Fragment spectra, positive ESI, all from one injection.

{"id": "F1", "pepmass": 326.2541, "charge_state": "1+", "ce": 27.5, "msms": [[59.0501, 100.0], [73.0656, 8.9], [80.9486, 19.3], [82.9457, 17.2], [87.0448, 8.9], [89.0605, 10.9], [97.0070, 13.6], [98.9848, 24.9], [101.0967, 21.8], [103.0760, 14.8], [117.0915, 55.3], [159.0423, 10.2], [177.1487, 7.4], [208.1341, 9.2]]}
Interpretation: Composition C15H36NO6+; not identified further. Another ion of the same compound would help confirm this. Eluted at 56 s.

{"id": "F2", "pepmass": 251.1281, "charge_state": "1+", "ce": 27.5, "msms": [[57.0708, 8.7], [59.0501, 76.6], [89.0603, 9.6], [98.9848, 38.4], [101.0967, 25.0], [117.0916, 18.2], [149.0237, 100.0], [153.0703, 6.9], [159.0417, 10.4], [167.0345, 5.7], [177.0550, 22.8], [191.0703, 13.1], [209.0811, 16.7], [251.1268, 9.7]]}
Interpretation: Main product ions: 149.0237 C8H5O3+, 101.0967 C6H13O+, 59.0501 C3H7O+. C14H19O4+; most likely C14H18O4 as [M+H]+. No structure assigned. Likely class: Benzene and substituted derivatives. Eluted at 81 s.
Structure candidates for C14H18O4 [M+H]+, most likely first: 2-O-butyl 1-O-ethyl benzene-1,2-dicarboxylate, CCCCOC(=O)c1ccccc1C(=O)OCC (10%) | not listed (90%)

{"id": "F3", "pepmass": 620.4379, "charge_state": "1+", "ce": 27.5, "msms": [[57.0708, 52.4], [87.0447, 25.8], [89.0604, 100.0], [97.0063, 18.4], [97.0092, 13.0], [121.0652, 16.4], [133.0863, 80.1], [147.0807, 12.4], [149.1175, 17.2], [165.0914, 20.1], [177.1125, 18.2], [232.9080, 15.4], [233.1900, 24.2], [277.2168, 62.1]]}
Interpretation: C32H62NO10+; most likely C32H58O10 as [M+NH4]+. No structure assigned. Eluted at 106 s.
Structure candidates for C32H58O10 [M+NH4]+, most likely first: Igepal CA, CC(C)(C)CC(C)(C)c1ccc(OCCOCCOCCOCCOCCOCCOCCOCCOCCO)cc1 (48%) | CCCCCCCCc1ccc(OCCOCCOCCOCCOCCOCCOCCOCCOCCO)cc1 (10%) | not listed (42%)

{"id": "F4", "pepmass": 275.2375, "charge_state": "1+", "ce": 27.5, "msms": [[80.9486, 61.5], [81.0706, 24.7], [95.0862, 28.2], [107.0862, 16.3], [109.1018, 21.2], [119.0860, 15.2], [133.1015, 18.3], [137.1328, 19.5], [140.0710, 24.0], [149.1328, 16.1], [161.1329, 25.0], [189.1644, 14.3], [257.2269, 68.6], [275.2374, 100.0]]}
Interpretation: Fragments: 257.2269 C19H29+, 161.1329 C12H17+, 95.0862 C7H11+, 81.0706 C6H9+. Composition C19H31O+; not identified further. Eluted at 123 s.

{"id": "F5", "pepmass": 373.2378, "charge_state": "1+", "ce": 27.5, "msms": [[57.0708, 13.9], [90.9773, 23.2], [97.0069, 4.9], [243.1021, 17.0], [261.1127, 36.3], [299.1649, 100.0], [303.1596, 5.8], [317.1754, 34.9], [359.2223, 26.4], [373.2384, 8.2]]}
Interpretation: Tentative composition C23H33O4+. Eluted at 149 s.

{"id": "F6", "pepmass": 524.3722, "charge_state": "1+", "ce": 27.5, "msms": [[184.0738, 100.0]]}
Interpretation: Composition C26H55NO7P+; not identified further. Likely class: Glycerophospholipids. Eluted at 260 s.

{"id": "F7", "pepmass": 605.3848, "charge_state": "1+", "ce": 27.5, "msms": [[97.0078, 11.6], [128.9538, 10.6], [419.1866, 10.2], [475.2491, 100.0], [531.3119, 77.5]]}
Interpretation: No annotation. Eluted at 269 s.

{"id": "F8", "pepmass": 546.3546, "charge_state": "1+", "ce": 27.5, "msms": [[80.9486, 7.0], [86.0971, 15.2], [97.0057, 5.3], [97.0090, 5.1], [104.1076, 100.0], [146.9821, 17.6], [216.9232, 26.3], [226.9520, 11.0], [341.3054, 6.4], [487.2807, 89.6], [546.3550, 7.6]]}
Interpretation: LPC 18:0, C26H54NO7P, [M+Na]+ (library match). Branching and the place of the chain on the backbone are not determined. Compound class: lysophosphatidylcholine. Eluted at 279 s.

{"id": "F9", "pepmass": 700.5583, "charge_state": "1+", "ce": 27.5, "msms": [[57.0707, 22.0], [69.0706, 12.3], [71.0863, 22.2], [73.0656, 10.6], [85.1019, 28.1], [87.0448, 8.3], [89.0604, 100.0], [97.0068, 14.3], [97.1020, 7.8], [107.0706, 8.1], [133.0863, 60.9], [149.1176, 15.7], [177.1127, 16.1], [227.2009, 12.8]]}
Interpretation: C36H78NO11+; most likely C36H74O11 as [M+NH4]+. No structure assigned. Likely class: Organooxygen compounds. Eluted at 309 s.
Structure candidates for C36H74O11 [M+NH4]+, most likely first: CCCCCCCCCCCCCCCCOCCOCCOCCOCCOCCOCCOCCOCCOCCOCCO (51%) | not listed (49%)

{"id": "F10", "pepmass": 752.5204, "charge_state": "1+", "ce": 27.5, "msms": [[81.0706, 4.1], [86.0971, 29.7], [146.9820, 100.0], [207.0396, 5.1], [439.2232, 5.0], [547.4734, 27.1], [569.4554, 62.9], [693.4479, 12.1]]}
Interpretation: Composition C40H76NNaO8P+; not identified further. Likely class: Glycerophospholipids. Eluted at 518 s.

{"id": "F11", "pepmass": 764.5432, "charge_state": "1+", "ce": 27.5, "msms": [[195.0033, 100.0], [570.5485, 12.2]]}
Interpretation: Unassigned. Eluted at 522 s.

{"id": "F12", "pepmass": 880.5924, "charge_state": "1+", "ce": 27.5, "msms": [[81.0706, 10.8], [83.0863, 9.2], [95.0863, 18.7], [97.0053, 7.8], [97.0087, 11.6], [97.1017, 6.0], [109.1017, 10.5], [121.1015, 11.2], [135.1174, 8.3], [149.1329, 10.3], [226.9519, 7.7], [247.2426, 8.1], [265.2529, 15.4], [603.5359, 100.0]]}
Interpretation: PI 36:2, C45H83O13P, [M+NH4]+; phosphatidylinositol by its class-specific fragments. Eluted at 547 s.

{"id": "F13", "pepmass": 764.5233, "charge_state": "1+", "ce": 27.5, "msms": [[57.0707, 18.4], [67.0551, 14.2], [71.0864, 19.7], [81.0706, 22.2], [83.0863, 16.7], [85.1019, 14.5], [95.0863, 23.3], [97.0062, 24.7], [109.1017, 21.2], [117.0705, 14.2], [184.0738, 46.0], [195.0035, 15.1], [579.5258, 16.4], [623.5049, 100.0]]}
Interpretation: Composition C43H75NO8P+; not identified further. Likely class: Glycerophospholipids. Eluted at 584 s.

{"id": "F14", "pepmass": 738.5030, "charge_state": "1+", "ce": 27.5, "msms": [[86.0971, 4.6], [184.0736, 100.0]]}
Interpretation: Composition C39H74NNaO8P+; not identified further. Likely class: Glycerophospholipids. Another ion of the same compound would help confirm this. Eluted at 600 s.

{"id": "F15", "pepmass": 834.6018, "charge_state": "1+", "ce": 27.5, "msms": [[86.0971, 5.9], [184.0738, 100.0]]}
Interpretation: C48H85NO8P+; most likely C48H84NO8P as [M+H]+. No structure assigned. Likely class: Glycerophospholipids. Eluted at 665 s.

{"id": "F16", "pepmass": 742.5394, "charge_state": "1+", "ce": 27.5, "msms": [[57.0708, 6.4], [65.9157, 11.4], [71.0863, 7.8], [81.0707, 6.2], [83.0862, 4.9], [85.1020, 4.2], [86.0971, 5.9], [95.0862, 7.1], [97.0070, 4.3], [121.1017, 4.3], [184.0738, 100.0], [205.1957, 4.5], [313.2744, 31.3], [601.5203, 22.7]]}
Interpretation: Composition C41H77NO8P+; not identified further. Likely class: Glycerophospholipids. Eluted at 667 s.

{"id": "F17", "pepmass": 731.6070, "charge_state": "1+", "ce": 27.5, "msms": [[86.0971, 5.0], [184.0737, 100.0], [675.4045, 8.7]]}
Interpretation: Composition C41H84N2O6P+; not identified further. Eluted at 682 s.

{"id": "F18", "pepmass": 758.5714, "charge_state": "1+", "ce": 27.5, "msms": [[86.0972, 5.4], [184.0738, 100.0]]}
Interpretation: Fragments are those of a phosphatidylcholine. Mass fits PC 34:2, C42H80NO8P, as [M+H]+. Eluted at 706 s.

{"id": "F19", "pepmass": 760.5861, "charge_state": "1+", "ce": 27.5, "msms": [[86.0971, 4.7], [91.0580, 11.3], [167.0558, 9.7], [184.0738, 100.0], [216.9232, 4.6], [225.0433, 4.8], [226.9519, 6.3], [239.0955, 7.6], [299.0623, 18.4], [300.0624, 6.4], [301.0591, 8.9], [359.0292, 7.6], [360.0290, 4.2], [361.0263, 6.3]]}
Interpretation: Lipid PC 34:1 (C42H82NO8P, [M+H]+); chains and positions are not fixed. Eluted at 790 s.

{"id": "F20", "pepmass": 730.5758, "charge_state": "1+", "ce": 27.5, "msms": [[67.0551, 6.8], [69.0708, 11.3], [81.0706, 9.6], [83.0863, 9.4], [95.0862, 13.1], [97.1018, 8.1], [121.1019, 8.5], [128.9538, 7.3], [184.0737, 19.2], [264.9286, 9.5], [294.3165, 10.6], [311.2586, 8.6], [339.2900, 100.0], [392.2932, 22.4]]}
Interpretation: Composition C41H81NO7P+; not identified further. Likely class: Glycerophospholipids. Eluted at 818 s.

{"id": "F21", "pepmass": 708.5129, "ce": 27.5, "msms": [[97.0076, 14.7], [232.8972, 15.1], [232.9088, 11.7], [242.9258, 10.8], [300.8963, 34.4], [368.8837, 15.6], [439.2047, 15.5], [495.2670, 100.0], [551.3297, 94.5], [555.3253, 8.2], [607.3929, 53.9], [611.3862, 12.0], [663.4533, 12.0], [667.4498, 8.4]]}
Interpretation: No annotation. Eluted at 869 s.

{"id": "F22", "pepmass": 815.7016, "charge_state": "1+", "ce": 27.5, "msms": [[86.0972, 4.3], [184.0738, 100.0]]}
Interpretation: Lipid SM 42:1;O2 (C47H95N2O6P, [M+H]+); chains and positions are not fixed. Eluted at 967 s.

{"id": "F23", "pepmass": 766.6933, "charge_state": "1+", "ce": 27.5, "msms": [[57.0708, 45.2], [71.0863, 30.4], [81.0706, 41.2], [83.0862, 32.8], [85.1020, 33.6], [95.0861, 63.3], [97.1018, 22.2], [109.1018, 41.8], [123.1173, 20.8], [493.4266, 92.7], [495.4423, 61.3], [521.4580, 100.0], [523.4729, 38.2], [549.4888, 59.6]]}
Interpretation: Composition C47H92NO6+; not identified further. Likely class: Glycerolipids. Eluted at 1115 s.

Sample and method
Organism or sample type: Homo sapiens
Mass spectrometer: Thermo Q Exactive Orbitrap
Sample: material: Adipocyte spheroids; time: day 19; method: ACN phase; reversed phase C18; positive mode; treatment: adipogenic differentiation cocktail; strain: TERT-hWA; extract: ACN phase
Dataset: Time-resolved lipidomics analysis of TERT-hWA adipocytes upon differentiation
